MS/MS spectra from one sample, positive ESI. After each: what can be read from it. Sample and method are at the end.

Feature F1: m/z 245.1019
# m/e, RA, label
56.965, 5, 
61.029, 8, C2H5O2+
62.925, 4, 
69.034, 8, C4H5O+
70.065, 5, 
75.044, 6, C3H7O2+
79.055, 7, C6H7+
81.034, 7, C5H5O+
84.044, 5, 
85.029, 13, C4H5O2+
95.049, 12, C6H7O+
97.028, 12, C5H5O2+
99.044, 7, C5H7O2+
109.065, 8, C7H9O+
113.034, 7, 
120.966, 5, 
121.029, 5, C7H5O2+
125.060, 12, C7H9O2+
137.059, 38, C8H9O2+
141.055, 8, C7H9O3+
149.060, 6, C9H9O2+ (C2H8O4 lost)
153.055, 40, C8H9O3+ (C3H8O3 lost)
161.059, 10, C10H9O2+ (CH8O4 lost)
167.070, 8, C9H11O3+ (C2H6O3 lost)
169.050, 9, C8H9O4+ (C3H8O2 lost)
173.012, 8, 
179.070, 8, C10H11O3+ (CH6O3 lost)
181.049, 7, C9H9O4+ (C2H8O2 lost)
191.003, 4, 
191.022, 10, 
199.061, 5, C9H11O5+ (C2H6O lost)
209.045, 6, 
209.081, 8, C11H13O4+ (2 H2O lost)
213.076, 7, C10H13O5+ (CH4O lost)
227.092, 17, C11H15O5+ (H2O lost)
245.102, 100, C11H17O6+ precursor
Result: Level 4: C11H16O6 | [M+H]+. RT 24 s.

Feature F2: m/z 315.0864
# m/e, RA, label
71.049, 5, C4H7O+
123.044, 75, C7H7O2+
141.110, 5, 
145.978, 6, 
147.043, 22, C9H7O2+
149.059, 5, C9H9O2+
153.054, 5, C8H9O3+
163.039, 100, C9H7O3+
165.055, 23, C9H9O3+
167.070, 19, C9H11O3+
169.049, 7, C8H9O4+
205.050, 5, C11H9O4+
225.076, 8, 
251.094, 6, 
255.973, 5, 
266.873, 5, 
269.040, 4, 
315.086, 7, C17H15O6+ precursor
Result: Ion formula C17H15O6+; adduct and structure open. Confidence 1.00. RT 31 s.

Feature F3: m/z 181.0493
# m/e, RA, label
55.018, 4, C3H3O+
65.039, 5, C5H5+
67.055, 4, C5H7+
79.054, 7, C6H7+
81.034, 4, C5H5O+
83.049, 4, C5H7O+ (C4H2O3 lost)
85.029, 10, C4H5O2+ (C5H4O2 lost)
91.054, 5, C7H7+ (C2H2O4 lost)
93.034, 7, C6H5O+ (C3H4O3 lost)
93.070, 12, C7H9+ (C2O4 lost)
95.049, 11, C6H7O+ (C3H2O3 lost)
97.065, 4, C6H9O+ (C3O3 lost)
99.044, 14, C5H7O2+ (C4H2O2 lost)
107.049, 7, C7H7O+ (C2H2O3 lost)
107.086, 8, 
109.065, 5, C7H9O+ (C2O3 lost)
111.044, 9, C6H7O2+ (C3H2O2 lost)
111.081, 6, 
121.029, 4, C7H5O2+ (C2H4O2 lost)
121.065, 16, 
123.044, 5, C7H7O2+ (C2H2O2 lost)
125.060, 5, C7H9O2+ (C2O2 lost)
135.044, 28, C8H7O2+ (CH2O2 lost)
135.080, 27, 
137.023, 3, C7H5O3+ (C2H4O lost)
137.060, 15, C8H9O2+ (CO2 lost)
139.039, 10, C7H7O3+ (C2H2O lost)
139.075, 13, 
149.023, 6, C8H5O3+ (CH4O lost)
149.060, 6, 
153.055, 7, C8H9O3+ (CO lost)
163.039, 23, C9H7O3+ (H2O lost)
163.075, 18, 
163.112, 3, 
171.065, 7, 
181.050, 100, C9H9O4+ precursor
Result: Ion formula C9H9O4+; adduct and structure open. Confidence 1.00. RT 30 s.

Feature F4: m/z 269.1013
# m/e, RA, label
57.034, 6, C3H5O+
81.034, 7, C5H5O+
85.029, 31, C4H5O2+
95.049, 5, C6H7O+
107.049, 6, C7H7O+
125.060, 10, C7H9O2+
136.062, 15, 
137.065, 11, 
141.055, 6, C7H9O3+
151.076, 6, C9H11O2+
153.055, 45, C8H9O3+
159.044, 8, C10H7O2+
165.054, 5, C9H9O3+
167.070, 100, C9H11O3+
169.050, 82, C8H9O4+
170.057, 27, C8H10O4+•
177.055, 8, C10H9O3+ (C3H8O3 lost)
179.071, 6, 
181.050, 4, C9H9O4+ (C4H8O2 lost)
187.039, 6, C11H7O3+ (C2H10O3 lost)
189.008, 6, 
191.070, 10, C11H11O3+ (C2H6O3 lost)
193.086, 4, C11H13O3+ (C2H4O3 lost)
207.065, 4, C11H11O4+ (C2H6O2 lost)
219.065, 21, C12H11O4+ (CH6O2 lost)
225.075, 13, C11H13O5+ (C2H4O lost)
269.103, 25, C13H17O6+ precursor
Result: Ion C13H17O6+; neutral C13H16O6, RDBE 6; structure open. RT 31 s.

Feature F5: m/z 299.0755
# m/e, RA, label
121.039, 4, 
177.055, 4, C10H9O3+
191.034, 100, C10H7O4+
237.039, 11, C11H9O6+ (C2H6O2 lost)
299.075, 19, C13H15O8+ precursor
Result: C13H15O8+ fits the precursor and fragments; [M+H]+ of C13H14O8. Structure not assigned. RT 27 s.

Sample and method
Source: Homo sapiens
Instrument: Q Exactive
Study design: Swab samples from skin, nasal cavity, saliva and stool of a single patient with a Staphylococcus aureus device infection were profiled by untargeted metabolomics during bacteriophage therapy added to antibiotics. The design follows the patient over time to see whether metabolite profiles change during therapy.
Material: nasal cavity swab
Treatment: bacteriophage therapy with antibiotics
Method: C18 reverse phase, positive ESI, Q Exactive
Extract: ethanol-water (1:1)
Clinical group: Staphylococcus aureus device infection
Time: day 1
Dataset: Bacteriophage
Tags: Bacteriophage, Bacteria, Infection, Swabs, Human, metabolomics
